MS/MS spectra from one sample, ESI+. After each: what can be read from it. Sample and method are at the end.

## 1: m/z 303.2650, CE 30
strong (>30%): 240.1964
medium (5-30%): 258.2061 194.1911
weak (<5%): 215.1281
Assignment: Composition C16H35N2O3+; not identified further. Another ion of the same compound would help confirm this. Eluted at 1.4 min.
Fragment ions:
194.1911 C13H24N+ loss of C3H11NO3
240.1964 C14H26NO2+ loss of C2H9NO
258.2061 C14H28NO3+ loss of C2H7N

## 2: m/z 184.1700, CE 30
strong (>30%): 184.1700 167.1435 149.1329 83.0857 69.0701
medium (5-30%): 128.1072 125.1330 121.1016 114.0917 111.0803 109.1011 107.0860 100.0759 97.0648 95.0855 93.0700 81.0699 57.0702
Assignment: Composition C11H22NO+; not identified further. Eluted at 1.5 min.
Fragment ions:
57.0702 C4H9+ loss of C7H13NO
69.0701 C5H9+ loss of C6H13NO
81.0699 C6H9+ loss of C5H13NO
83.0857 C6H11+ loss of C5H11NO
93.0700 C7H9+ loss of C4H13NO
95.0855 C7H11+ loss of C4H11NO
97.0648 C6H9O+ loss of C5H13N
100.0759 C5H10NO+ loss of C6H12
107.0860 C8H11+ loss of C3H11NO
109.1011 C8H13+ loss of C3H9NO
111.0803 C7H11O+ loss of C4H11N
114.0917 C6H12NO+ loss of C5H10
121.1016 C9H13+ loss of C2H9NO
125.1330 C9H17+ loss of C2H5NO
128.1072 C7H14NO+ loss of C4H8
149.1329 C11H17+ loss of H2O + NH3
167.1435 C11H19O+ loss of NH3
184.1700 C11H22NO+ precursor
Possible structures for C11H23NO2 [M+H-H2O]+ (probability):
3-hydroxyundecanamide, CCCCCCCCC(O)CC(N)=O 23%
none of these 77%

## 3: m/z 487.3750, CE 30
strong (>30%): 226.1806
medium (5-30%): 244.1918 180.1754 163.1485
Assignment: Composition C26H51N2O6+; not identified further. Eluted at 1.4 min.
Fragment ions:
163.1485 C12H19+
180.1754 C12H22N+
226.1806 C13H24NO2+
244.1918 C13H26NO3+

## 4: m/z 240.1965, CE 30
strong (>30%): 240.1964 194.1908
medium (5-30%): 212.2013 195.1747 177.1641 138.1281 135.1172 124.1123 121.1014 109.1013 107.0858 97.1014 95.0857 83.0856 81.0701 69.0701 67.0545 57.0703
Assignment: Composition C14H26NO2+; not identified further. Eluted at 1.4 min.
Fragment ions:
57.0703 C4H9+ loss of C10H17NO2
67.0545 C5H7+ loss of C9H19NO2
69.0701 C5H9+ loss of C9H17NO2
81.0701 C6H9+ loss of C8H17NO2
83.0856 C6H11+ loss of C8H15NO2
95.0857 C7H11+ loss of C7H15NO2
97.1014 C7H13+ loss of C7H13NO2
107.0858 C8H11+ loss of C6H15NO2
109.1013 C8H13+ loss of C6H13NO2
121.1014 C9H13+ loss of C5H13NO2
124.1123 C8H14N+ loss of C6H12O2
135.1172 C10H15+ loss of C4H11NO2
138.1281 C9H16N+ loss of C5H10O2
177.1641 C13H21+ loss of CH5NO2
194.1908 C13H24N+ loss of CH2O2
195.1747 C13H23O+ loss of CH3NO
212.2013 C13H26NO+ loss of CO
240.1964 C14H26NO2+ precursor

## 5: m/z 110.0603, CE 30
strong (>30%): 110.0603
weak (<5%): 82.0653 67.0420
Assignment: Composition C6H8NO+; not identified further. May be an in-source fragment. Eluted at 1.4 min.
Fragment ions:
82.0653 C5H8N+ loss of CO
110.0603 C6H8NO+ precursor

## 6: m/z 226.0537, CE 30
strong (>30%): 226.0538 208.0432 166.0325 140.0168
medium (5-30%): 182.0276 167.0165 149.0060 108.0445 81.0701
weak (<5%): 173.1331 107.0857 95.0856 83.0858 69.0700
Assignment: Composition C10H12NO3S+; not identified further. Eluted at 1.3 min.
Fragment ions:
81.0701 C6H9+ loss of C4H3NO3S
95.0856 C7H11+ loss of C3HNO3S
108.0445 C6H6NO+ loss of C4H6O2S
140.0168 C6H6NOS+ loss of C4H6O2
149.0060 C8H5OS+ loss of C2H7NO2
166.0325 C8H8NOS+ loss of C2H4O2
167.0165 C8H7O2S+ loss of C2H5NO
182.0276 C8H8NO2S+ loss of C2H4O
208.0432 C10H10NO2S+ loss of H2O
226.0538 C10H12NO3S+ precursor

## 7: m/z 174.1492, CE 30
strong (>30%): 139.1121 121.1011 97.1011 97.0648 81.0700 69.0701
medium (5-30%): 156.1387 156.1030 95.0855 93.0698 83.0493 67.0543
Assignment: Likely formula C9H19NO2 ([M+H]+, ion C9H20NO2+). Class: Fatty Acyls. Eluted at 1.5 min.
Fragment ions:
67.0543 C5H7+ loss of C4H13NO2
69.0701 C5H9+ loss of C4H11NO2
81.0700 C6H9+ loss of C3H11NO2
83.0493 C5H7O+ loss of C4H13NO
93.0698 C7H9+ loss of C2H11NO2
95.0855 C7H11+ loss of C2H9NO2
97.0648 C6H9O+ loss of C3H11NO
97.1011 C7H13+ loss of C2H7NO2
121.1011 C9H13+ loss of 2 H2O + NH3
139.1121 C9H15O+ loss of H2O + NH3
156.1387 C9H18NO+ loss of H2O

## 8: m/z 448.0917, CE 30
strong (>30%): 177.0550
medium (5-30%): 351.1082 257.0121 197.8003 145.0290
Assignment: Likely formula C17H18O11S ([M+NH4]+, ion C17H22NO11S+). Class: Cinnamic acids and derivatives. Eluted at 1.5 min.
Fragment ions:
145.0290 C9H5O2+
177.0550 C10H9O3+
257.0121 C10H9O6S+ loss of C7H13NO5
351.1082 C17H19O8+ loss of H3NO3S

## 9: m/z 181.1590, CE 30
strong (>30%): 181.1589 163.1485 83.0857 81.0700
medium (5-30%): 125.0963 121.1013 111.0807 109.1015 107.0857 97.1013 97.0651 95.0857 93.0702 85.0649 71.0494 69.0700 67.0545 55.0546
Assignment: Composition C12H21O+; not identified further. Eluted at 1.4 min.
Fragment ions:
55.0546 C4H7+ loss of C8H14O
67.0545 C5H7+ loss of C7H14O
69.0700 C5H9+ loss of C7H12O
71.0494 C4H7O+ loss of C8H14
81.0700 C6H9+ loss of C6H12O
83.0857 C6H11+ loss of C6H10O
85.0649 C5H9O+ loss of C7H12
93.0702 C7H9+ loss of C5H12O
95.0857 C7H11+ loss of C5H10O
97.0651 C6H9O+ loss of C6H12
97.1013 C7H13+ loss of C5H8O
107.0857 C8H11+ loss of C4H10O
109.1015 C8H13+ loss of C4H8O
111.0807 C7H11O+ loss of C5H10
121.1013 C9H13+ loss of C3H8O
125.0963 C8H13O+ loss of C4H8
163.1485 C12H19+ loss of H2O
181.1589 C12H21O+ precursor

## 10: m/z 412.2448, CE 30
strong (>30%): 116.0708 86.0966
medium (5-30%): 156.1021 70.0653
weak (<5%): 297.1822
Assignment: Likely formula C20H33N3O6 ([M+H]+, ion C20H34N3O6+). Class: Carboxylic acids and derivatives. Eluted at 1.5 min.
Fragment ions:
70.0653 C4H8N+
86.0966 C5H12N+
116.0708 C5H10NO2+
156.1021 C8H14NO2+

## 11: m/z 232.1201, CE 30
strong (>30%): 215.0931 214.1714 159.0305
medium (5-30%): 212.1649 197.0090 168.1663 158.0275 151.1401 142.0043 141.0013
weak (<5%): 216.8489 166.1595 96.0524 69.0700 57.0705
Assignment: Unknown. Eluted at 1.5 min.

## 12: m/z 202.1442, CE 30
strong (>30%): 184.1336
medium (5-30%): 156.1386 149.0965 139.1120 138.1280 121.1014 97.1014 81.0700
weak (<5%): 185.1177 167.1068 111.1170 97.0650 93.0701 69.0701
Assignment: Composition C10H20NO3+; not identified further. Class: Fatty Acyls. Eluted at 1.5 min.
Fragment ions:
69.0701 C5H9+ loss of C5H11NO3
81.0700 C6H9+ loss of C4H11NO3
97.1014 C7H13+ loss of C3H7NO3
121.1014 C9H13+ loss of CH7NO3
138.1280 C9H16N+ loss of CH2O2 + H2O
139.1120 C9H15O+ loss of CH5NO2
149.0965 C10H13O+ loss of 2 H2O + NH3
156.1386 C9H18NO+ loss of CH2O2
184.1336 C10H18NO2+ loss of H2O

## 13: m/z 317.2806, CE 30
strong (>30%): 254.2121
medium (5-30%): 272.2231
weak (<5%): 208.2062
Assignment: Composition C17H37N2O3+; not identified further. Eluted at 1.3 min.
Fragment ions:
208.2062 C14H26N+ loss of C3H11NO3
254.2121 C15H28NO2+ loss of C2H9NO
272.2231 C15H30NO3+ loss of C2H7N

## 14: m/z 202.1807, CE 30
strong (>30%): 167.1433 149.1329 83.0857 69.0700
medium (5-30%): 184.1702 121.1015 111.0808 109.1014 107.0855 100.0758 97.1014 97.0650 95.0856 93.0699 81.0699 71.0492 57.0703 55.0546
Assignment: Composition C11H24NO2+; not identified further. Eluted at 1.3 min.
Fragment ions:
55.0546 C4H7+ loss of C7H17NO2
57.0703 C4H9+ loss of C7H15NO2
69.0700 C5H9+ loss of C6H15NO2
71.0492 C4H7O+ loss of C7H17NO
81.0699 C6H9+ loss of C5H15NO2
83.0857 C6H11+ loss of C5H13NO2
93.0699 C7H9+ loss of C4H15NO2
95.0856 C7H11+ loss of C4H13NO2
97.0650 C6H9O+ loss of C5H15NO
97.1014 C7H13+ loss of C4H11NO2
100.0758 C5H10NO+ loss of C6H14O
107.0855 C8H11+ loss of C3H13NO2
109.1014 C8H13+ loss of C3H11NO2
111.0808 C7H11O+ loss of C4H13NO
121.1015 C9H13+ loss of C2H11NO2
149.1329 C11H17+ loss of 2 H2O + NH3
167.1433 C11H19O+ loss of H2O + NH3
184.1702 C11H22NO+ loss of H2O

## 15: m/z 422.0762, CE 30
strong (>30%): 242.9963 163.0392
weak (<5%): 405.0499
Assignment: Likely formula C15H16O11S ([M+NH4]+, ion C15H20NO11S+). Eluted at 1.4 min.
Fragment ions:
163.0392 C9H7O3+
242.9963 C9H7O6S+ loss of C6H13NO5
405.0499 C15H17O11S+ loss of NH3

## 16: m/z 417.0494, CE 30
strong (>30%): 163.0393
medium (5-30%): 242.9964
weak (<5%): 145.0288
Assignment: Composition C16H17O11S+; not identified further. Eluted at 1.3 min.
Fragment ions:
163.0393 C9H7O3+
242.9964 C9H7O6S+ loss of C7H10O5

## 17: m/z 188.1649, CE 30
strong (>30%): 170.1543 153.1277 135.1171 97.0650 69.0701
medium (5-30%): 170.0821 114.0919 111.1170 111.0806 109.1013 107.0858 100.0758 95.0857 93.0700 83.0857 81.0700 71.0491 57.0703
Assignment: Likely formula C10H21NO2 ([M+H]+, ion C10H22NO2+). Eluted at 1.4 min.
Fragment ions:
57.0703 C4H9+ loss of C6H13NO2
69.0701 C5H9+ loss of C5H13NO2
71.0491 C4H7O+ loss of C6H15NO
81.0700 C6H9+ loss of C4H13NO2
83.0857 C6H11+ loss of C4H11NO2
93.0700 C7H9+ loss of C3H13NO2
95.0857 C7H11+ loss of C3H11NO2
97.0650 C6H9O+ loss of C4H13NO
100.0758 C5H10NO+ loss of C5H12O
107.0858 C8H11+ loss of C2H11NO2
109.1013 C8H13+ loss of C2H9NO2
111.0806 C7H11O+ loss of C3H11NO
111.1170 C8H15+ loss of C2H7NO2
114.0919 C6H12NO+ loss of C4H10O
135.1171 C10H15+ loss of 2 H2O + NH3
153.1277 C10H17O+ loss of H2O + NH3
170.1543 C10H20NO+ loss of H2O

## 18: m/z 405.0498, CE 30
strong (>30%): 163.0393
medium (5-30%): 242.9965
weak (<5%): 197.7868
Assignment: Composition C15H17O11S+; not identified further. Another ion of the same compound would help confirm this. Eluted at 1.4 min.
Fragment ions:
163.0393 C9H7O3+
242.9965 C9H7O6S+ loss of C6H10O5

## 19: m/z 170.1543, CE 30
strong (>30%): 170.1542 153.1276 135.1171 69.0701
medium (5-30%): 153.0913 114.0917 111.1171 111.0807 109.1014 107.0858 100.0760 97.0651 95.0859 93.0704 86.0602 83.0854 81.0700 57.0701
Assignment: Level 3: related to the [M+H-H2O]+ ion of 10-Hydroxydecanoic acid, O=C(O)CCCCCCCCCO, with +HN -O (-0.9840 Da). That gives C10H20NO+. Suggests O replaced by NH (such as acid to amide). The scaffold is a hypothesis. Eluted at 1.5 min.
Fragment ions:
57.0701 C4H9+ loss of C6H11NO
69.0701 C5H9+ loss of C5H11NO
81.0700 C6H9+ loss of C4H11NO
83.0854 C6H11+ loss of C4H9NO
93.0704 C7H9+ loss of C3H11NO
95.0859 C7H11+ loss of C3H9NO
97.0651 C6H9O+ loss of C4H11N
100.0760 C5H10NO+ loss of C5H10
107.0858 C8H11+ loss of C2H9NO
109.1014 C8H13+ loss of C2H7NO
111.0807 C7H11O+ loss of C3H9N
111.1171 C8H15+ loss of C2H5NO
114.0917 C6H12NO+ loss of C4H8
135.1171 C10H15+ loss of H2O + NH3
153.1276 C10H17O+ loss of NH3
170.1542 C10H20NO+ precursor

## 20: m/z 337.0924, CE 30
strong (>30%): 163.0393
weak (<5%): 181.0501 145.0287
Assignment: Composition C16H17O8+; not identified further. Class: Cinnamic acids and derivatives. Eluted at 1.4 min.
Fragment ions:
163.0393 C9H7O3+ loss of C7H10O5

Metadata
Source: Homo sapiens
Mass spectrometer: Thermo Q Exactive Plus Orbitrap
Sample: time: time point 15; method: HILIC, positive mode; material: jejunum lumen supernatant; factor: Time point 15
Data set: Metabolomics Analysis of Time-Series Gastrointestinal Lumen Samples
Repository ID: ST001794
